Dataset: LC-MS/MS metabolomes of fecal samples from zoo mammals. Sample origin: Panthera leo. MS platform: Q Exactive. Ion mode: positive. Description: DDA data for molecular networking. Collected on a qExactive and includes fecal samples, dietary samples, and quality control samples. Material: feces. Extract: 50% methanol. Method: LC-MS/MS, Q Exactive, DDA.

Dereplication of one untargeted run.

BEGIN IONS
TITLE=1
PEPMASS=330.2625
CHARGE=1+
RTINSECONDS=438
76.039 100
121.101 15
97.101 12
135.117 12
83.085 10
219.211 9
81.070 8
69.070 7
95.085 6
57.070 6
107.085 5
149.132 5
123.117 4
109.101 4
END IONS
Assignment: 3-hydroxyhexadecanoyl glycine, C18H35NO4, [M+H]+, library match (level 2). SMILES CCCCCCCCCCCCCC(O)CC(=O)NCC(=O)O Chain isomers are possible.
Annotated peaks: m/z 219.211 C16H27+ | m/z 149.132 C11H17+ | m/z 135.117 C10H15+ | m/z 123.117 C9H15+ | m/z 121.101 C9H13+ | m/z 109.101 C8H13+ | m/z 107.085 C8H11+ | m/z 97.101 C7H13+ | m/z 95.085 C7H11+ | m/z 83.085 C6H11+ | m/z 81.070 C6H9+ | m/z 76.039 C2H6NO2+ | m/z 69.070 C5H9+ | m/z 57.070 C4H9+

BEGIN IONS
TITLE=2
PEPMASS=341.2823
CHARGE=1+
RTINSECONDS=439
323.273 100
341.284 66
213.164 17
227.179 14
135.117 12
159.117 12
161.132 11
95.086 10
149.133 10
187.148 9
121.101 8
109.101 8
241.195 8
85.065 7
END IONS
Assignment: Ion formula C24H37O+; adduct and structure open.
Annotated peaks: m/z 341.284 C24H37O+ precursor | m/z 323.273 C24H35+ (loss of H2O) | m/z 241.195 C18H25+ | m/z 227.179 C17H23+ | m/z 213.164 C16H21+ | m/z 187.148 C14H19+ | m/z 161.132 C12H17+ | m/z 159.117 C12H15+ | m/z 149.133 C11H17+ | m/z 135.117 C10H15+ | m/z 121.101 C9H13+ | m/z 109.101 C8H13+ | m/z 95.086 C7H11+ | m/z 85.065 C5H9O+
Possible structures (probability): CC(CCC=O)C1CCC2C3CCC4CC(O)CCC4(C)C3=CCC12C as [M+H-H2O]+ 0.04 | CC(=O)CCCC1CCC2C3CC=C4CC(O)CCC4(C)C3CCC12C as [M+H-H2O]+ 0.03 | Lithocholic acid, CC(CCC(=O)O)C1CCC2C3CCC4CC(O)CCC4(C)C3CCC12C as [M+H-2H2O]+ 0.03 | something else 0.90

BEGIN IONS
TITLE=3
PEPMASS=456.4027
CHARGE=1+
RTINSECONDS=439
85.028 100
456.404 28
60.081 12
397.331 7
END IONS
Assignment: Level 3: CAR 20:0 | C27H53NO4 | [M+H]+. Branching and the place of the chain on the backbone are not determined.
Annotated peaks: m/z 456.404 C27H54NO4+ precursor | m/z 397.331 C24H45O4+ (loss of C3H9N) | m/z 85.028 C4H5O2+ | m/z 60.081 C3H10N+

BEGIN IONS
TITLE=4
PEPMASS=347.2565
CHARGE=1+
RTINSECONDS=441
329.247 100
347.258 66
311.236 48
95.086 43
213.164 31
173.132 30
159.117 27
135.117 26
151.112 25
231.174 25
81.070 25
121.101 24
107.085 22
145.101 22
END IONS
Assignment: Ion formula C22H35O3+; adduct and structure open.
Annotated peaks: m/z 347.258 C22H35O3+ precursor | m/z 329.247 C22H33O2+ (loss of H2O) | m/z 311.236 C22H31O+ (loss of 2 H2O) | m/z 231.174 C16H23O+ | m/z 213.164 C16H21+ | m/z 173.132 C13H17+ | m/z 159.117 C12H15+ | m/z 151.112 C10H15O+ | m/z 145.101 C11H13+ | m/z 135.117 C10H15+ | m/z 121.101 C9H13+ | m/z 107.085 C8H11+ | m/z 95.086 C7H11+ | m/z 81.070 C6H9+

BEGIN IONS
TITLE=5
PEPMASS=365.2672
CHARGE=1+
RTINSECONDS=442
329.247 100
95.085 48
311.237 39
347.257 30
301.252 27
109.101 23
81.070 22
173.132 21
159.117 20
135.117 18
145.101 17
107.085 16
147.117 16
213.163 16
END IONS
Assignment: Ion formula C22H37O4+; adduct and structure open.
Annotated peaks: m/z 347.257 C22H35O3+ (loss of H2O) | m/z 329.247 C22H33O2+ (loss of 2 H2O) | m/z 311.237 C22H31O+ (loss of 3 H2O) | m/z 301.252 C21H33O+ (loss of CH2O2 + H2O) | m/z 173.132 C13H17+ | m/z 159.117 C12H15+ | m/z 147.117 C11H15+ | m/z 145.101 C11H13+ | m/z 135.117 C10H15+ | m/z 109.101 C8H13+ | m/z 107.085 C8H11+ | m/z 95.085 C7H11+ | m/z 81.070 C6H9+

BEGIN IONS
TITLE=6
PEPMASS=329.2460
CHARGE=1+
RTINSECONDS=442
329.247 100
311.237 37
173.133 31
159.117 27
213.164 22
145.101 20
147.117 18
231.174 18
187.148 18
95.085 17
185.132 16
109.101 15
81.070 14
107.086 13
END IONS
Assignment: Ion formula C22H33O2+; adduct and structure open. Possibly an in-source product of 4.
Annotated peaks: m/z 329.247 C22H33O2+ precursor | m/z 311.237 C22H31O+ (loss of H2O) | m/z 231.174 C16H23O+ (loss of C6H10O) | m/z 213.164 C16H21+ | m/z 187.148 C14H19+ | m/z 185.132 C14H17+ | m/z 173.133 C13H17+ | m/z 159.117 C12H15+ | m/z 147.117 C11H15+ | m/z 145.101 C11H13+ | m/z 109.101 C8H13+ | m/z 107.086 C8H11+ | m/z 95.085 C7H11+ | m/z 81.070 C6H9+

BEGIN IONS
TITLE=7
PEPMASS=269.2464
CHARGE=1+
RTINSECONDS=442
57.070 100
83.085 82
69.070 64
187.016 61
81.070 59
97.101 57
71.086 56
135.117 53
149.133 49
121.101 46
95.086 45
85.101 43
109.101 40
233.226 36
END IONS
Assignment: Ion formula C17H33O2+; adduct and structure open.
Annotated peaks: m/z 233.226 C17H29+ (loss of 2 H2O) | m/z 135.117 C10H15+ | m/z 121.101 C9H13+ | m/z 109.101 C8H13+ | m/z 97.101 C7H13+ | m/z 95.086 C7H11+ | m/z 85.101 C6H13+ | m/z 83.085 C6H11+ | m/z 81.070 C6H9+ | m/z 71.086 C5H11+ | m/z 69.070 C5H9+ | m/z 57.070 C4H9+
Possible structures for C17H34O3 [M+H-H2O]+ (probability): methyl 7-hydroxyhexadecanoate, CCCCCCCCCC(O)CCCCCC(=O)OC 0.07 | methyl 10-hydroxyhexadecanoate, CCCCCCC(O)CCCCCCCCC(=O)OC 0.07 | methyl 8-hydroxyhexadecanoate, CCCCCCCCC(O)CCCCCCC(=O)OC 0.06 | methyl 6-hydroxyhexadecanoate, CCCCCCCCCCC(O)CCCCC(=O)OC 0.05 | methyl 9-hydroxyhexadecanoate, CCCCCCCC(O)CCCCCCCC(=O)OC 0.03 | something else 0.72

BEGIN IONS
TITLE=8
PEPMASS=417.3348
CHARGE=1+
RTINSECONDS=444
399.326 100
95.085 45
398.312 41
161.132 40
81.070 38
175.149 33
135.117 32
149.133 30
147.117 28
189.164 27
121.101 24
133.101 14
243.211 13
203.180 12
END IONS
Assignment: Ion formula C27H45O3+; adduct and structure open.
Annotated peaks: m/z 399.326 C27H43O2+ (loss of H2O) | m/z 243.211 C18H27+ | m/z 203.180 C15H23+ | m/z 189.164 C14H21+ | m/z 175.149 C13H19+ | m/z 161.132 C12H17+ | m/z 149.133 C11H17+ | m/z 147.117 C11H15+ | m/z 135.117 C10H15+ | m/z 133.101 C10H13+ | m/z 121.101 C9H13+ | m/z 95.085 C7H11+ | m/z 81.070 C6H9+
Possible structures (probability): 3beta,7beta-Dihydroxy-5beta-cholestan-26-oic acid, CC(CCCC(C)C1CCC2C3C(O)CC4CC(O)CCC4(C)C3CCC12C)C(=O)O as [M+H-H2O]+ 0.15 | 3beta,12alpha-Dihydroxy-5beta-cholestan-26-oic acid, CC(CCCC(C)C1CCC2C3CCC4CC(O)CCC4(C)C3CC(O)C12C)C(=O)O as [M+H-H2O]+ 0.05 | 3-hydroxy-5-cholestenoic acid, CC(CCCC(C)C1CCC2C3CC=C4CC(O)CCC4(C)C3CCC12C)C(=O)O as [M+H]+ 0.04 | something else 0.76

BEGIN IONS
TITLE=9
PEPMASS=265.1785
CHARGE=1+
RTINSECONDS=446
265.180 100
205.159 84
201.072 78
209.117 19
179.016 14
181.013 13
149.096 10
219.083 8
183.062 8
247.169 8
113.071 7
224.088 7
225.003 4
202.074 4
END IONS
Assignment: Ion formula C16H25O3+; adduct and structure open.
Annotated peaks: m/z 265.180 C16H25O3+ precursor | m/z 247.169 C16H23O2+ (loss of H2O) | m/z 209.117 C12H17O3+ (loss of C4H8) | m/z 205.159 C14H21O+ (loss of C2H4O2) | m/z 149.096 C10H13O+

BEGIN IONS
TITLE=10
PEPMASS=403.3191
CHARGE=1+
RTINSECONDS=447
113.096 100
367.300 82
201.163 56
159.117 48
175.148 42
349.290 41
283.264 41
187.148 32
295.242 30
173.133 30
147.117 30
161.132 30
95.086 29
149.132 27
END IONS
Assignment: Ion formula C26H43O3+; adduct and structure open.
Annotated peaks: m/z 367.300 C26H39O+ (loss of 2 H2O) | m/z 349.290 C26H37+ (loss of 3 H2O) | m/z 201.163 C15H21+ | m/z 187.148 C14H19+ | m/z 175.148 C13H19+ | m/z 173.133 C13H17+ | m/z 161.132 C12H17+ | m/z 159.117 C12H15+ | m/z 149.132 C11H17+ | m/z 147.117 C11H15+ | m/z 113.096 C7H13O+ | m/z 95.086 C7H11+
Possible structures for C26H44O4 [M+H-H2O]+ (probability): CCC(=O)CCC(C)C1CCC2C3C(O)CC4CC(O)CCC4(C)C3CC(O)C12C 0.11 | something else 0.89

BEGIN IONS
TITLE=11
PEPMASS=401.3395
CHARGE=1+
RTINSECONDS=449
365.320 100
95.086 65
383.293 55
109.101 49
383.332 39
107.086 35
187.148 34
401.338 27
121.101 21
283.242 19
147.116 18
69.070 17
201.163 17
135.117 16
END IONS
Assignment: Ion formula C27H45O2+; adduct and structure open. Class: Steroids and steroid derivatives.
Annotated peaks: m/z 401.338 C27H45O2+ precursor | m/z 365.320 C27H41+ (loss of 2 H2O) | m/z 283.242 C21H31+ | m/z 201.163 C15H21+ | m/z 187.148 C14H19+ | m/z 147.116 C11H15+ | m/z 135.117 C10H15+ | m/z 121.101 C9H13+ | m/z 109.101 C8H13+ | m/z 107.086 C8H11+ | m/z 95.086 C7H11+ | m/z 69.070 C5H9+
Possible structures for C27H44O2 [M+H]+ (probability): cholesta-5,7-dien-3beta,25-diol, CC(CCCC(C)(C)O)C1CCC2C3=CC=C4CC(O)CCC4(C)C3CCC21C 0.09 | 25-epoxycholesterol, CC(CCC1OC1(C)C)C1CCC2C3CC=C4CC(O)CCC4(C)C3CCC12C 0.06 | cholesta-5,7-dien-3beta,24S-diol, CC(C)C(O)CCC(C)C1CCC2C3=CC=C4CC(O)CCC4(C)C3CCC21C 0.05 | Calcidiol, C=C1CCC(O)CC1=CC=C1CCCC2(C)C1CCC2C(C)CCCC(C)(C)O 0.03 | something else 0.77

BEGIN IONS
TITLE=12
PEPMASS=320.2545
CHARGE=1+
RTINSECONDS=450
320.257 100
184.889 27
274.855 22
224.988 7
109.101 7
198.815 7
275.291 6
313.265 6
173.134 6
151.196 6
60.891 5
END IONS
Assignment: Unassigned.
